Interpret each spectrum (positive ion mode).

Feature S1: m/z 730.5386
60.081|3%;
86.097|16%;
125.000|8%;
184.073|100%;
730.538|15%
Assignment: PC 32:2, C40H76NO8P, [M+H]+; phosphatidylcholine by its class-specific fragments. CE 30.
Peak formulas, by exact mass: 86.097: C5H12N+ | 125.000: C2H6O4P+ | 184.073: C5H15NO4P+ | 730.538: C40H77NO8P+ (precursor)

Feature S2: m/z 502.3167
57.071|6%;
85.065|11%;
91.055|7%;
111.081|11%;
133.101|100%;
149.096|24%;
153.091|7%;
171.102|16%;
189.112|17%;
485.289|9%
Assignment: Level 3: C29H40O6 | [M+NH4]+ | CCCc1ccc(C2OC(C(O)CO)C3OC(c4ccc(CCC)cc4)OC(CCC)C3O2)cc1 or isomer. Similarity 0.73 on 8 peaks. CE 30.
Peak formulas, by exact mass: 85.065: C5H9O+ | 91.055: C7H7+ | 133.101: C10H13+ | 149.096: C10H13O+ | 153.091: C9H13O2+ | 171.102: C9H15O3+ | 189.112: C9H17O4+

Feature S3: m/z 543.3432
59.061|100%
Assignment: The ion is C31H47N2O6+. This ion alone may not settle the call. CE 30.
Peak formulas, by exact mass: 59.061: C2H7N2+

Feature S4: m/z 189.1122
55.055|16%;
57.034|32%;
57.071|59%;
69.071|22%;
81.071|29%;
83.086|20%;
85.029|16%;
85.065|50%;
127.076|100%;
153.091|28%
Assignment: The ion is C9H17O4+. May be an in-source fragment. Co-elutes with S2, which gives this ion as a fragment: possibly formed in the source. CE 30.
Peak formulas, by exact mass: 55.055: C4H7+ | 57.034: C3H5O+ | 57.071: C4H9+ | 69.071: C5H9+ | 81.071: C6H9+ | 83.086: C6H11+ | 85.029: C4H5O2+ | 85.065: C5H9O+ | 127.076: C7H11O2+ (C2H6O2 lost) | 153.091: C9H13O2+ (2 H2O lost)

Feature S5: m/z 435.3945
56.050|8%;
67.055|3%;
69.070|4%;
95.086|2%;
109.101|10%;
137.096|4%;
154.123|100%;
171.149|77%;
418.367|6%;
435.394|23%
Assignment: The ion is C27H51N2O2+. CE 30.
Peak formulas, by exact mass: 56.050: C3H6N+ | 109.101: C8H13+ | 154.123: C9H16NO+ | 171.149: C9H19N2O+ | 435.394: C27H51N2O2+ (precursor)

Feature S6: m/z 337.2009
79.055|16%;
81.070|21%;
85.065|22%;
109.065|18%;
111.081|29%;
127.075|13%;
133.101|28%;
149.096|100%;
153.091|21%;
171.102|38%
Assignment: C19H29O5+; most likely C19H28O5 as [M+H]+. No structure assigned. CE 30.
Peak formulas, by exact mass: 79.055: C6H7+ | 81.070: C6H9+ | 85.065: C5H9O+ | 109.065: C7H9O+ | 111.081: C7H11O+ | 127.075: C7H11O2+ | 133.101: C10H13+ | 149.096: C10H13O+ | 153.091: C9H13O2+ | 171.102: C9H15O3+

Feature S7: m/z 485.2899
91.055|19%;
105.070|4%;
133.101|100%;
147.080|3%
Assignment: Level 3: C29H40O6 | [M+H]+ | CCCc1ccc(C2OC(C(O)CO)C3OC(c4ccc(CCC)cc4)OC(CCC)C3O2)cc1 or isomer. CE 30.
Peak formulas, by exact mass: 91.055: C7H7+ | 105.070: C8H9+ | 133.101: C10H13+ | 147.080: C10H11O+

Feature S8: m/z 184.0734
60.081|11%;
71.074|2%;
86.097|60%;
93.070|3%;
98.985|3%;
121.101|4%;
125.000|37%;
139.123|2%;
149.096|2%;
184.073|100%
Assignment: The ion is C5H15NO4P+. May be an in-source fragment. CE 30.
Peak formulas, by exact mass: 60.081: C3H10N+ | 86.097: C5H12N+ (H3PO4 lost) | 98.985: H4O4P+ (C5H11N lost) | 125.000: C2H6O4P+ (C3H9N lost) | 184.073: C5H15NO4P+ (precursor)
